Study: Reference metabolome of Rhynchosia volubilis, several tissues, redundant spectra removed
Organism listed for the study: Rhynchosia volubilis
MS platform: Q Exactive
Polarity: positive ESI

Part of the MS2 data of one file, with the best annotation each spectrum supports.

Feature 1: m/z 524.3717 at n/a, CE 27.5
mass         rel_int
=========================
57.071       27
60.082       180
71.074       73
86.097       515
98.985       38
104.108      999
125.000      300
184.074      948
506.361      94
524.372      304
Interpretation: LPC 18:0, C26H54NO7P, [M+H]+; lysophosphatidylcholine by its class-specific fragments.
Peak assignments: 524.372: C26H55NO7P+ precursor | 506.361: C26H53NO6P+ (loss of H2O) | 184.074: C5H15NO4P+ | 125.000: C2H6O4P+ | 104.108: C5H14NO+ | 86.097: C5H12N+ | 60.082: C3H10N+

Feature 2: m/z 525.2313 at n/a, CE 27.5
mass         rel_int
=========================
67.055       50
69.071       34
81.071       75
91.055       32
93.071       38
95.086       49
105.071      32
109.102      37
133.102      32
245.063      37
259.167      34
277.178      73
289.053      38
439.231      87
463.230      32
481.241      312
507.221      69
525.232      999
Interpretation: C24H38NaO11+; most likely C24H38O11 as [M+Na]+. No structure assigned.
Peak assignments: 525.232: C24H38NaO11+ precursor | 507.221: C24H36NaO10+ (loss of H2O) | 481.241: C23H38NaO9+ (loss of CO2) | 463.230: C23H36NaO8+ (loss of CH2O3) | 439.231: C21H36NaO8+ (loss of C3H2O3) | 289.053: C9H14NaO9+ | 277.178: C15H26NaO3+ | 259.167: C15H24NaO2+ | 245.063: C8H14NaO7+ | 133.102: C10H13+ | 109.102: C8H13+ | 105.071: C8H9+ | 95.086: C7H11+ | 93.071: C7H9+ | 91.055: C7H7+ | 81.071: C6H9+ | 69.071: C5H9+ | 67.055: C5H7+

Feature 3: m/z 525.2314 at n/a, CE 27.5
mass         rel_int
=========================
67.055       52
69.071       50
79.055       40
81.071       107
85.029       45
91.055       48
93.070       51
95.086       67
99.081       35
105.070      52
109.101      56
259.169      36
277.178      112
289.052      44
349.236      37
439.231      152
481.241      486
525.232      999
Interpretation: C24H38NaO11+; most likely C24H38O11 as [M+Na]+. No structure assigned.
Peak assignments: 525.232: C24H38NaO11+ precursor | 481.241: C23H38NaO9+ (loss of CO2) | 439.231: C21H36NaO8+ (loss of C3H2O3) | 349.236: C19H34NaO4+ | 277.178: C15H26NaO3+ | 259.169: C17H23O2+ | 109.101: C8H13+ | 105.070: C8H9+ | 99.081: C6H11O+ | 95.086: C7H11+ | 93.070: C7H9+ | 91.055: C7H7+ | 85.029: C4H5O2+ | 81.071: C6H9+ | 79.055: C6H7+ | 69.071: C5H9+ | 67.055: C5H7+

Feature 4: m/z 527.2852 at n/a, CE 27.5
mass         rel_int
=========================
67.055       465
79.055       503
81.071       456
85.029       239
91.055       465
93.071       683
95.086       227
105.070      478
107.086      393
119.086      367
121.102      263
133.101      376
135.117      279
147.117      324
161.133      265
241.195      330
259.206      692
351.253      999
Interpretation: Composition C27H43O10+; not identified further.
Peak assignments: 351.253: C21H35O4+ | 259.206: C18H27O+ | 241.195: C18H25+ | 161.133: C12H17+ | 147.117: C11H15+ | 135.117: C10H15+ | 133.101: C10H13+ | 121.102: C9H13+ | 119.086: C9H11+ | 107.086: C8H11+ | 105.070: C8H9+ | 95.086: C7H11+ | 93.071: C7H9+ | 91.055: C7H7+ | 85.029: C4H5O2+ | 81.071: C6H9+ | 79.055: C6H7+ | 67.055: C5H7+

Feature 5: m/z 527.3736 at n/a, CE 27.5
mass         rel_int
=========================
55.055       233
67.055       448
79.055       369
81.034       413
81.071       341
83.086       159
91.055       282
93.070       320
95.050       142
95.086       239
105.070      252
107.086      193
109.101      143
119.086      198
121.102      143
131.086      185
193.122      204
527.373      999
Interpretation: Composition C33H51O5+; not identified further.
Peak assignments: 527.373: C33H51O5+ precursor | 193.122: C12H17O2+ | 131.086: C10H11+ | 121.102: C9H13+ | 119.086: C9H11+ | 109.101: C8H13+ | 107.086: C8H11+ | 105.070: C8H9+ | 95.086: C7H11+ | 95.050: C6H7O+ | 93.070: C7H9+ | 91.055: C7H7+ | 83.086: C6H11+ | 81.071: C6H9+ | 81.034: C5H5O+ | 79.055: C6H7+ | 67.055: C5H7+ | 55.055: C4H7+

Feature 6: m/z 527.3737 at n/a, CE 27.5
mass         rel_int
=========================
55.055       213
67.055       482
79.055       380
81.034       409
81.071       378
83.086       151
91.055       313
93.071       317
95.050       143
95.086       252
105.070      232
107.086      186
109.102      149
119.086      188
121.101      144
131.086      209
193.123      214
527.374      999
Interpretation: Composition C33H51O5+; not identified further.
Peak assignments: 527.374: C33H51O5+ precursor | 193.123: C12H17O2+ | 131.086: C10H11+ | 121.101: C9H13+ | 119.086: C9H11+ | 109.102: C8H13+ | 107.086: C8H11+ | 105.070: C8H9+ | 95.086: C7H11+ | 95.050: C6H7O+ | 93.071: C7H9+ | 91.055: C7H7+ | 83.086: C6H11+ | 81.071: C6H9+ | 81.034: C5H5O+ | 79.055: C6H7+ | 67.055: C5H7+ | 55.055: C4H7+

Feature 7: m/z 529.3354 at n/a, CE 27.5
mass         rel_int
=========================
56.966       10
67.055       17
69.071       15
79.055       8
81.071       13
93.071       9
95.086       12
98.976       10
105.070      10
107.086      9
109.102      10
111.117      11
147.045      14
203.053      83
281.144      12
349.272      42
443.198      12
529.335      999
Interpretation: C26H50NaO9+; most likely C26H50O9 as [M+Na]+. No structure assigned.
Peak assignments: 529.335: C26H50NaO9+ precursor | 349.272: C20H38NaO3+ | 203.053: C6H12NaO6+ | 147.045: C9H7O2+ | 111.117: C8H15+ | 109.102: C8H13+ | 107.086: C8H11+ | 105.070: C8H9+ | 95.086: C7H11+ | 93.071: C7H9+ | 81.071: C6H9+ | 79.055: C6H7+ | 69.071: C5H9+ | 67.055: C5H7+

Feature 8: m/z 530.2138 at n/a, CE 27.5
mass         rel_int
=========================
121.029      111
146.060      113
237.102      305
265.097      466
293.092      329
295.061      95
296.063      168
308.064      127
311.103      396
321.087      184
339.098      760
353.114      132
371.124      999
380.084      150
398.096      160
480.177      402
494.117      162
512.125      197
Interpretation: C26H32N3O9+; most likely C26H31N3O9 as [M+H]+. No structure assigned. Class: Carboxylic acids and derivatives.
Peak assignments: 480.177: C25H26N3O7+ (loss of CH6O2) | 371.124: C19H19N2O6+ | 353.114: C19H17N2O5+ | 339.098: C18H15N2O5+ | 321.087: C18H13N2O4+ | 311.103: C17H15N2O4+ | 308.064: C13H12N2O7+• | 295.061: C17H11O5+ | 293.092: C17H13N2O3+ | 265.097: C16H13N2O2+ | 237.102: C15H13N2O+ | 146.060: C9H8NO+ | 121.029: C7H5O2+

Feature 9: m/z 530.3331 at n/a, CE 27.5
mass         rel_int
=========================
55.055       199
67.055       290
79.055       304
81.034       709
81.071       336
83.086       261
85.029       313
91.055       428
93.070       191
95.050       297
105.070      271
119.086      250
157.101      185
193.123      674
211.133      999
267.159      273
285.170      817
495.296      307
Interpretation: C27H48NO9+; most likely C27H44O9 as [M+NH4]+. No structure assigned.
Peak assignments: 495.296: C27H43O8+ (loss of H2O + NH3) | 285.170: C15H25O5+ | 267.159: C15H23O4+ | 211.133: C12H19O3+ | 193.123: C12H17O2+ | 157.101: C12H13+ | 119.086: C9H11+ | 105.070: C8H9+ | 95.050: C6H7O+ | 93.070: C7H9+ | 91.055: C7H7+ | 85.029: C4H5O2+ | 83.086: C6H11+ | 81.071: C6H9+ | 81.034: C5H5O+ | 79.055: C6H7+ | 67.055: C5H7+ | 55.055: C4H7+

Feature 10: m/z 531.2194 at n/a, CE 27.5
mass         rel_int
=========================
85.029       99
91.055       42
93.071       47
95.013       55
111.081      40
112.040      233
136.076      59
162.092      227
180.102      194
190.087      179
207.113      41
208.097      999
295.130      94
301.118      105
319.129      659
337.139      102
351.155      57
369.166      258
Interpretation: C23H35N2O12+; most likely C23H34N2O12 as [M+H]+. No structure assigned.
Peak assignments: 369.166: C17H25N2O7+ | 351.155: C17H23N2O6+ | 337.139: C16H21N2O6+ | 319.129: C16H19N2O5+ | 295.130: C14H19N2O5+ | 208.097: C11H14NO3+ | 207.113: C11H15N2O2+ | 190.087: C11H12NO2+ | 180.102: C10H14NO2+ | 162.092: C10H12NO+ | 136.076: C8H10NO+ | 112.040: C5H6NO2+ | 111.081: C7H11O+ | 95.013: C5H3O2+ | 93.071: C7H9+ | 91.055: C7H7+ | 85.029: C4H5O2+

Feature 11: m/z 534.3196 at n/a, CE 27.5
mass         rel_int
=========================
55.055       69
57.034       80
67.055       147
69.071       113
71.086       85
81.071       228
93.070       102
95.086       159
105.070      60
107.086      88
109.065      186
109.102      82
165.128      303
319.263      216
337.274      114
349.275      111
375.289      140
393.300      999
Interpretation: Composition C26H49NO8P+; not identified further. Class: Glycerophospholipids.
Peak assignments: 393.300: C24H41O4+ | 375.289: C24H39O3+ | 349.275: C22H37O3+ | 337.274: C21H37O3+ | 319.263: C21H35O2+ | 165.128: C11H17O+ | 109.102: C8H13+ | 109.065: C7H9O+ | 107.086: C8H11+ | 105.070: C8H9+ | 95.086: C7H11+ | 93.070: C7H9+ | 81.071: C6H9+ | 71.086: C5H11+ | 69.071: C5H9+ | 67.055: C5H7+ | 57.034: C3H5O+ | 55.055: C4H7+

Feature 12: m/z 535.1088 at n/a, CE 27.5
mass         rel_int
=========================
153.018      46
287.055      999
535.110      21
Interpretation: Composition C24H23O14+; not identified further. Class: Flavonoids.
Peak assignments: 535.110: C24H23O14+ precursor | 287.055: C15H11O6+ | 153.018: C7H5O4+

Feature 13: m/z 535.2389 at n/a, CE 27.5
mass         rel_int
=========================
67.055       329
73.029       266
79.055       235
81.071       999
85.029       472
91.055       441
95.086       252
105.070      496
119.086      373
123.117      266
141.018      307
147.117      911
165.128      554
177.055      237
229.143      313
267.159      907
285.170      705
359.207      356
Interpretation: Composition C24H39O13+; not identified further.
Peak assignments: 359.207: C18H31O7+ | 285.170: C15H25O5+ | 267.159: C15H23O4+ | 229.143: C12H21O4+ | 177.055: C10H9O3+ | 165.128: C11H17O+ | 147.117: C11H15+ | 141.018: C6H5O4+ | 123.117: C9H15+ | 119.086: C9H11+ | 105.070: C8H9+ | 95.086: C7H11+ | 91.055: C7H7+ | 85.029: C4H5O2+ | 81.071: C6H9+ | 79.055: C6H7+ | 73.029: C3H5O2+ | 67.055: C5H7+

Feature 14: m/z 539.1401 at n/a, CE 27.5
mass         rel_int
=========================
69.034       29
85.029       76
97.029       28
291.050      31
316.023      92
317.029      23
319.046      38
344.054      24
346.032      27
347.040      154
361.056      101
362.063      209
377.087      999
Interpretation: C24H27O14+; most likely C24H26O14 as [M+H]+. No structure assigned. Class: Flavonoids.
Peak assignments: 377.087: C18H17O9+ | 362.063: C17H14O9+• | 361.056: C17H13O9+ | 347.040: C16H11O9+ | 85.029: C4H5O2+
Chance of each structure for C24H26O14 [M+H]+: COc1cc(-c2oc3c(OC)c(O)c(OC)c(O)c3c(=O)c2OC2OC(CO)C(O)C(O)C2O)ccc1O 14% | Isolimocitrol 3-glucoside, COc1ccc(-c2oc3c(OC)c(O)c(OC)c(O)c3c(=O)c2OC2OC(CO)C(O)C(O)C2O)cc1O 6% | none of these 80%

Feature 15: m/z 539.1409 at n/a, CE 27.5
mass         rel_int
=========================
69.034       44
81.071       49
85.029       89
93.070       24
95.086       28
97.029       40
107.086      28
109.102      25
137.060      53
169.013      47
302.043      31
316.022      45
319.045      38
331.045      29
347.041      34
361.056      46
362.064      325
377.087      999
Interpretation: C24H27O14+; most likely C24H26O14 as [M+H]+. No structure assigned. Class: Flavonoids.
Peak assignments: 377.087: C18H17O9+ | 362.064: C17H14O9+• | 361.056: C17H13O9+ | 169.013: C7H5O5+ | 137.060: C8H9O2+ | 97.029: C5H5O2+ | 85.029: C4H5O2+ | 81.071: C6H9+ | 69.034: C4H5O+
Chance of each structure for C24H26O14 [M+H]+: COc1cc(-c2oc3c(OC)c(O)c(OC)c(O)c3c(=O)c2OC2OC(CO)C(O)C(O)C2O)ccc1O 14% | Isolimocitrol 3-glucoside, COc1ccc(-c2oc3c(OC)c(O)c(OC)c(O)c3c(=O)c2OC2OC(CO)C(O)C(O)C2O)cc1O 6% | none of these 80%

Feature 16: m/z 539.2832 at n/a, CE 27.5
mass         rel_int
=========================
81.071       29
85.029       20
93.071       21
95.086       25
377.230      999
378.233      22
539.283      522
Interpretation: C26H44NaO10+; most likely C26H44O10 as [M+Na]+. No structure assigned.
Peak assignments: 539.283: C26H44NaO10+ precursor | 377.230: C20H34NaO5+

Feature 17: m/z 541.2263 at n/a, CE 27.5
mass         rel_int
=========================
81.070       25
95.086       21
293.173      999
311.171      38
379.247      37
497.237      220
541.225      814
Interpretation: No confident match or formula.

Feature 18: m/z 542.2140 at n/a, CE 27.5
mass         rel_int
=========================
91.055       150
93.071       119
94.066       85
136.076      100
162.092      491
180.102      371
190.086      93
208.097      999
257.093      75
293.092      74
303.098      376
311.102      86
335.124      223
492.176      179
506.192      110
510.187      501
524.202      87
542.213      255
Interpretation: C27H32N3O9+; most likely C27H31N3O9 as [M+H]+. No structure assigned.
Peak assignments: 542.213: C27H32N3O9+ precursor | 510.187: C26H28N3O8+ (loss of CH4O) | 506.192: C27H28N3O7+ (loss of 2 H2O) | 492.176: C26H26N3O7+ (loss of CH6O2) | 335.124: C16H19N2O6+ | 311.102: C17H15N2O4+ | 303.098: C15H15N2O5+ | 293.092: C17H13N2O3+ | 257.093: C14H13N2O3+ | 208.097: C11H14NO3+ | 190.086: C11H12NO2+ | 180.102: C10H14NO2+ | 162.092: C10H12NO+ | 136.076: C8H10NO+ | 94.066: C6H8N+ | 93.071: C7H9+ | 91.055: C7H7+

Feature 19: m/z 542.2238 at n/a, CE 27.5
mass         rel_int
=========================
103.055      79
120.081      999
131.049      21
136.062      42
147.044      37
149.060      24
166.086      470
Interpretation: Best ion formula, uncertain: C25H36NO12+.
Peak assignments: 166.086: C9H12NO2+ | 120.081: C8H10N+ | 103.055: C8H7+

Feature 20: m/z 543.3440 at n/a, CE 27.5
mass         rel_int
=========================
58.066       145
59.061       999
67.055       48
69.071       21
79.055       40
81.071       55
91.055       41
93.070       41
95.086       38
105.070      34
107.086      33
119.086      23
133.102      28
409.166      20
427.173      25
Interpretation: Unassigned.

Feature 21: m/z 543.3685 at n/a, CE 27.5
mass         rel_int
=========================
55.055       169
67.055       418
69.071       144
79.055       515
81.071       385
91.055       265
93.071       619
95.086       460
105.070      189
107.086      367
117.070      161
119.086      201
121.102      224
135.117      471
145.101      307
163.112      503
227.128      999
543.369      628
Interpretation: Composition C33H51O6+; not identified further.
Peak assignments: 543.369: C33H51O6+ precursor | 227.128: C12H19O4+ | 163.112: C11H15O+ | 145.101: C11H13+ | 135.117: C10H15+ | 121.102: C9H13+ | 119.086: C9H11+ | 117.070: C9H9+ | 107.086: C8H11+ | 105.070: C8H9+ | 95.086: C7H11+ | 93.071: C7H9+ | 91.055: C7H7+ | 81.071: C6H9+ | 79.055: C6H7+ | 69.071: C5H9+ | 67.055: C5H7+ | 55.055: C4H7+

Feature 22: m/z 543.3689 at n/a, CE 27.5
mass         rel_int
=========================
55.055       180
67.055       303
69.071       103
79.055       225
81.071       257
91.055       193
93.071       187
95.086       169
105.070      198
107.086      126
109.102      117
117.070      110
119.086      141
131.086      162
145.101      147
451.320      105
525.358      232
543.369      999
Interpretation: Composition C33H51O6+; not identified further.
Peak assignments: 543.369: C33H51O6+ precursor | 525.358: C33H49O5+ (loss of H2O) | 451.320: C30H43O3+ (loss of C3H8O3) | 145.101: C11H13+ | 131.086: C10H11+ | 119.086: C9H11+ | 117.070: C9H9+ | 109.102: C8H13+ | 107.086: C8H11+ | 105.070: C8H9+ | 95.086: C7H11+ | 93.071: C7H9+ | 91.055: C7H7+ | 81.071: C6H9+ | 79.055: C6H7+ | 69.071: C5H9+ | 67.055: C5H7+ | 55.055: C4H7+

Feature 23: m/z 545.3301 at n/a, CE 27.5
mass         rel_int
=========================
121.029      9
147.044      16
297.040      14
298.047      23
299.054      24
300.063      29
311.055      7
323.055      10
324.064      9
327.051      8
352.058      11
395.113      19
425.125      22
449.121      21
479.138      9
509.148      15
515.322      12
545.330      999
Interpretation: No annotation.

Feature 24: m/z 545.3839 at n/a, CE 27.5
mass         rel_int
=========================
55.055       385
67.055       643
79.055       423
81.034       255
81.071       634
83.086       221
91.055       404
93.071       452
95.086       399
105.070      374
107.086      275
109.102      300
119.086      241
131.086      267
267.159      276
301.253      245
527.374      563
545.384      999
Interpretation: Composition C33H53O6+; not identified further.
Peak assignments: 545.384: C33H53O6+ precursor | 527.374: C33H51O5+ (loss of H2O) | 301.253: C21H33O+ | 267.159: C15H23O4+ | 131.086: C10H11+ | 119.086: C9H11+ | 109.102: C8H13+ | 107.086: C8H11+ | 105.070: C8H9+ | 95.086: C7H11+ | 93.071: C7H9+ | 91.055: C7H7+ | 83.086: C6H11+ | 81.071: C6H9+ | 81.034: C5H5O+ | 79.055: C6H7+ | 67.055: C5H7+ | 55.055: C4H7+

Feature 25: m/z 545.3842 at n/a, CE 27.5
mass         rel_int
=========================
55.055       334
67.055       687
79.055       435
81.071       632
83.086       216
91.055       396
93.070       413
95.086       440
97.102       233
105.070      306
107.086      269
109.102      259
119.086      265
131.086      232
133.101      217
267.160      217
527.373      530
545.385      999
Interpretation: Composition C33H53O6+; not identified further.
Peak assignments: 545.385: C33H53O6+ precursor | 527.373: C33H51O5+ (loss of H2O) | 267.160: C15H23O4+ | 133.101: C10H13+ | 131.086: C10H11+ | 119.086: C9H11+ | 109.102: C8H13+ | 107.086: C8H11+ | 105.070: C8H9+ | 97.102: C7H13+ | 95.086: C7H11+ | 93.070: C7H9+ | 91.055: C7H7+ | 83.086: C6H11+ | 81.071: C6H9+ | 79.055: C6H7+ | 67.055: C5H7+ | 55.055: C4H7+

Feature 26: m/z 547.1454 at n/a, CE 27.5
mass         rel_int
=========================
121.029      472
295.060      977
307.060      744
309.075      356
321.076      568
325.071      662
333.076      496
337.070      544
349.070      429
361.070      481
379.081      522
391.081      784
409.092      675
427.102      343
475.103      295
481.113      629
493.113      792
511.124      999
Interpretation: Composition C26H27O13+; not identified further. Class: Flavonoids.
Peak assignments: 511.124: C26H23O11+ (loss of 2 H2O) | 493.113: C26H21O10+ (loss of 3 H2O) | 481.113: C25H21O10+ (loss of CH6O3) | 475.103: C26H19O9+ (loss of H8O4) | 427.102: C22H19O9+ | 409.092: C22H17O8+ | 379.081: C21H15O7+ | 349.070: C20H13O6+ | 337.070: C19H13O6+ | 333.076: C20H13O5+ | 325.071: C18H13O6+ | 321.076: C19H13O5+ | 309.075: C18H13O5+ | 307.060: C18H11O5+ | 295.060: C17H11O5+ | 121.029: C7H5O2+
Chance of each structure for C26H28O14 [M+H-H2O]+: Schaftoside, O=c1cc(-c2ccc(O)cc2)oc2c(C3OCC(O)C(O)C3O)c(O)c(C3OC(CO)C(O)C(O)C3O)c(O)c12 15% | Isoschaftoside, O=c1cc(-c2ccc(O)cc2)oc2c(C3OC(CO)C(O)C(O)C3O)c(O)c(C3OCC(O)C(O)C3O)c(O)c12 6% | Apigenin 6-C-glucoside 8-C-arabinoside, O=c1cc(-c2ccc(O)cc2)oc2c(C3OC(CO)C(O)C3O)c(O)c(C3OC(CO)C(O)C(O)C3O)c(O)c12 4% | none of these 75%

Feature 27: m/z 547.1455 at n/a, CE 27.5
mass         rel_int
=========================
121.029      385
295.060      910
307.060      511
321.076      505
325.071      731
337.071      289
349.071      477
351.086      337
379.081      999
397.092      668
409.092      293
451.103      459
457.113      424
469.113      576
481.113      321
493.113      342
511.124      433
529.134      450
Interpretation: Composition C26H27O13+; not identified further. Class: Flavonoids.
Peak assignments: 529.134: C26H25O12+ (loss of H2O) | 511.124: C26H23O11+ (loss of 2 H2O) | 493.113: C26H21O10+ (loss of 3 H2O) | 481.113: C25H21O10+ (loss of CH6O3) | 469.113: C24H21O10+ (loss of C2H6O3) | 457.113: C23H21O10+ (loss of C3H6O3) | 451.103: C24H19O9+ (loss of C2H8O4) | 409.092: C22H17O8+ | 397.092: C21H17O8+ | 379.081: C21H15O7+ | 351.086: C20H15O6+ | 349.071: C20H13O6+ | 337.071: C19H13O6+ | 325.071: C18H13O6+ | 321.076: C19H13O5+ | 307.060: C18H11O5+ | 295.060: C17H11O5+ | 121.029: C7H5O2+

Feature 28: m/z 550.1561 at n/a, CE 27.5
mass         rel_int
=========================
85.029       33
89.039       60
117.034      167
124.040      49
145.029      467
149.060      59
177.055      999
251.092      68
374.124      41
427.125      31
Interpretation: Composition C25H28NO13+; not identified further. Class: Cinnamic acids and derivatives.
Peak assignments: 374.124: C19H20NO7+ | 251.092: C13H15O5+ | 177.055: C10H9O3+ | 149.060: C9H9O2+ | 145.029: C9H5O2+ | 124.040: C6H6NO2+ | 117.034: C8H5O+ | 89.039: C7H5+

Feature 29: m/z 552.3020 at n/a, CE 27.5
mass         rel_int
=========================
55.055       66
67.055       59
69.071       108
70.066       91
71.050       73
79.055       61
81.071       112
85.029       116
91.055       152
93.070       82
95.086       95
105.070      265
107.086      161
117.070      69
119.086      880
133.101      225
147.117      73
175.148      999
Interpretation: C25H46NO12+; most likely C25H42O12 as [M+NH4]+. No structure assigned. Class: Prenol lipids.
Peak assignments: 175.148: C13H19+ | 147.117: C11H15+ | 133.101: C10H13+ | 119.086: C9H11+ | 117.070: C9H9+ | 107.086: C8H11+ | 105.070: C8H9+ | 95.086: C7H11+ | 93.070: C7H9+ | 91.055: C7H7+ | 85.029: C4H5O2+ | 81.071: C6H9+ | 79.055: C6H7+ | 71.050: C4H7O+ | 69.071: C5H9+ | 67.055: C5H7+ | 55.055: C4H7+
Chance of each structure for C25H42O12 [M+NH4]+: CC1=C(C=CC(C)OC2OC(CO)C(O)C(O)C2O)C(C)(C)CC(OC2OC(CO)C(O)C(O)C2O)C1 17% | 3-hydroxy-beta-ionol 3-[glucosyl-(1->6)-glucoside], CC1=C(C=CC(C)O)C(C)(C)CC(OC2OC(COC3OC(CO)C(O)C(O)C3O)C(O)C(O)C2O)C1 9% | none of these 74%
